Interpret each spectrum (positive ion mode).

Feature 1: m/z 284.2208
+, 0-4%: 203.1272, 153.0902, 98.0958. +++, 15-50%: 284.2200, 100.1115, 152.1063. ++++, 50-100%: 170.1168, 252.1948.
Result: C16H30NO3+; most likely C16H29NO3 as [M+H]+. No structure assigned. Class: Fatty Acyls. Confidence 0.97. It comes off at 8.2 min.
Peak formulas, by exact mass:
  100.1115 C6H14N+
  152.1063 C9H14NO+
  170.1168 C9H16NO2+
  252.1948 C15H26NO2+ loss of CH4O
  284.2200 precursor

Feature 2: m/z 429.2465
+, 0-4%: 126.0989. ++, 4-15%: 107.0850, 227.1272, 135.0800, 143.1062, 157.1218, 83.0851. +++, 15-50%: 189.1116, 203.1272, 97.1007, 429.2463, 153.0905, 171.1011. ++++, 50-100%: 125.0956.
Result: Ion formula C22H37O8+; adduct and structure open. Confidence 1.00. It comes off at 8.2 min.
Peak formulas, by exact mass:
  83.0851 C6H11+
  97.1007 C7H13+
  107.0850 C8H11+
  125.0956 C8H13O+
  135.0800 C9H11O+
  143.1062 C8H15O2+
  153.0905 C9H13O2+
  157.1218 C9H17O2+
  171.1011 C9H15O3+
  189.1116 C9H17O4+
  203.1272 C10H19O4+
  227.1272 C12H19O4+
  429.2463 precursor

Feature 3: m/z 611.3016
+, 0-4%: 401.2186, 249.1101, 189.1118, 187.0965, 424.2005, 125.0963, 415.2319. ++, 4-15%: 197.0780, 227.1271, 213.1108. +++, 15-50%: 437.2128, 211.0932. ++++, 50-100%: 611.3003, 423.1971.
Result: Ion formula C29H48NaO12+; adduct and structure open. Class: Glycerolipids. Confidence 0.98. It comes off at 8.2 min.
Peak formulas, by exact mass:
  197.0780 C8H14NaO4+
  211.0932 C9H16NaO4+
  213.1108 C11H17O4+
  227.1271 C12H19O4+
  423.1971 C20H32NaO8+
  437.2128 C21H34NaO8+
  611.3003 precursor

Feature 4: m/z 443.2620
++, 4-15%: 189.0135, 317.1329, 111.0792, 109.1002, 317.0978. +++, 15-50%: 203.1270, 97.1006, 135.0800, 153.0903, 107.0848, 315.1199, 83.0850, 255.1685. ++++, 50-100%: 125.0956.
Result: Ion formula C23H39O8+; adduct and structure open. Confidence 0.95. It comes off at 9.1 min.
Peak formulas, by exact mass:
  83.0850 C6H11+
  97.1006 C7H13+
  107.0848 C8H11+
  109.1002 C8H13+
  111.0792 C7H11O+
  125.0956 C8H13O+
  135.0800 C9H11O+
  153.0903 C9H13O2+
  203.1270 C10H19O4+

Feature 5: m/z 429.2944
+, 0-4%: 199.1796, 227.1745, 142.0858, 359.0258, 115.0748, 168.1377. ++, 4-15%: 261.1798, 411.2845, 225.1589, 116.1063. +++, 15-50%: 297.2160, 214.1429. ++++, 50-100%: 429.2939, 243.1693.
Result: Ion formula C22H41N2O6+; adduct and structure open. Confidence 0.95. It comes off at 9.5 min.
Peak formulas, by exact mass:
  116.1063 C6H14NO+
  199.1796 C11H23N2O+
  214.1429 C11H20NO3+
  225.1589 C12H21N2O2+
  227.1745 C12H23N2O2+
  243.1693 C12H23N2O3+
  261.1798 C12H25N2O4+
  297.2160 C16H29N2O3+
  411.2845 C22H39N2O5+ loss of H2O
  429.2939 precursor

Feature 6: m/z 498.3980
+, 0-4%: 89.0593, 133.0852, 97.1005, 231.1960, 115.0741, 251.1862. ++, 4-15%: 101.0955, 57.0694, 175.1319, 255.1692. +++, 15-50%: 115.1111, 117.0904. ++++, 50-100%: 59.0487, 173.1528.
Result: C25H56NO8+; most likely C25H52O8 as [M+NH4]+. No structure assigned. Confidence 0.95. It comes off at 9.5 min.
Structure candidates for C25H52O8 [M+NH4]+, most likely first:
  0.36 CCCCOCC(C)OCC(C)OCC(C)OCC(C)OCC(C)OCC(C)OCC(C)O
  0.07 CCCCOC(C)COC(C)COC(C)COC(C)COC(C)COC(C)COC(C)CO
  0.05 CCC(C)OCC(C)OCC(C)OCC(C)OCC(C)OCC(C)OCC(C)OCC(C)O
  0.04 CC(C)COC(C)COC(C)COC(C)COC(C)COC(C)COC(C)COC(C)CO
  0.48 not listed
Peak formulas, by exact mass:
  57.0694 C4H9+
  59.0487 C3H7O+
  101.0955 C6H13O+
  115.1111 C7H15O+
  117.0904 C6H13O2+
  173.1528 C10H21O2+
  175.1319 C9H19O3+

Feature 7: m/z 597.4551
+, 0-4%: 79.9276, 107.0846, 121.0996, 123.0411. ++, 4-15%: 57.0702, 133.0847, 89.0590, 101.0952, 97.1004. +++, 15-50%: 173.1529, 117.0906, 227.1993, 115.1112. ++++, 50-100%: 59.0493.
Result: Ion formula C31H65O10+; adduct and structure open. Class: Organooxygen compounds. Confidence 0.99. It comes off at 10.1 min.
Peak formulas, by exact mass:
  57.0702 C4H9+
  59.0493 C3H7O+
  89.0590 C4H9O2+
  97.1004 C7H13+
  101.0952 C6H13O+
  115.1112 C7H15O+
  117.0906 C6H13O2+
  133.0847 C6H13O3+
  173.1529 C10H21O2+
  227.1993 C14H27O2+

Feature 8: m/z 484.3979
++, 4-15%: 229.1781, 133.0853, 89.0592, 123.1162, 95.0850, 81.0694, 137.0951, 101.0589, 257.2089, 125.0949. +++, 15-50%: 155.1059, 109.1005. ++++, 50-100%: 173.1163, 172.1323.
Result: Ion formula C28H54NO5+; adduct and structure open. Confidence 0.96. It comes off at 10.9 min.
Peak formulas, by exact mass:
  81.0694 C6H9+
  95.0850 C7H11+
  101.0589 C5H9O2+
  109.1005 C8H13+
  123.1162 C9H15+
  125.0949 C8H13O+
  137.0951 C9H13O+
  155.1059 C9H15O2+
  172.1323 C9H18NO2+
  173.1163 C9H17O3+
  229.1781 C13H25O3+

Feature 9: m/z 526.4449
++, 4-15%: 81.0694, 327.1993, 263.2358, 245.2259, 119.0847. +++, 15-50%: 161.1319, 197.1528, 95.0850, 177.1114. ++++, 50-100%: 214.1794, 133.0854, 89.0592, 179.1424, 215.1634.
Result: Ion formula C31H60NO5+; adduct and structure open. Confidence 0.97. It comes off at 11.4 min.
Peak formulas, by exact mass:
  81.0694 C6H9+
  95.0850 C7H11+
  119.0847 C9H11+
  161.1319 C12H17+
  179.1424 C12H19O+
  197.1528 C12H21O2+
  214.1794 C12H24NO2+
  215.1634 C12H23O3+
  245.2259 C18H29+
  263.2358 C18H31O+

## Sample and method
Source given for the study: environmental samples
Acquired on: LTQ Orbitrap Elite
Material: sea spray aerosol on filter
Project: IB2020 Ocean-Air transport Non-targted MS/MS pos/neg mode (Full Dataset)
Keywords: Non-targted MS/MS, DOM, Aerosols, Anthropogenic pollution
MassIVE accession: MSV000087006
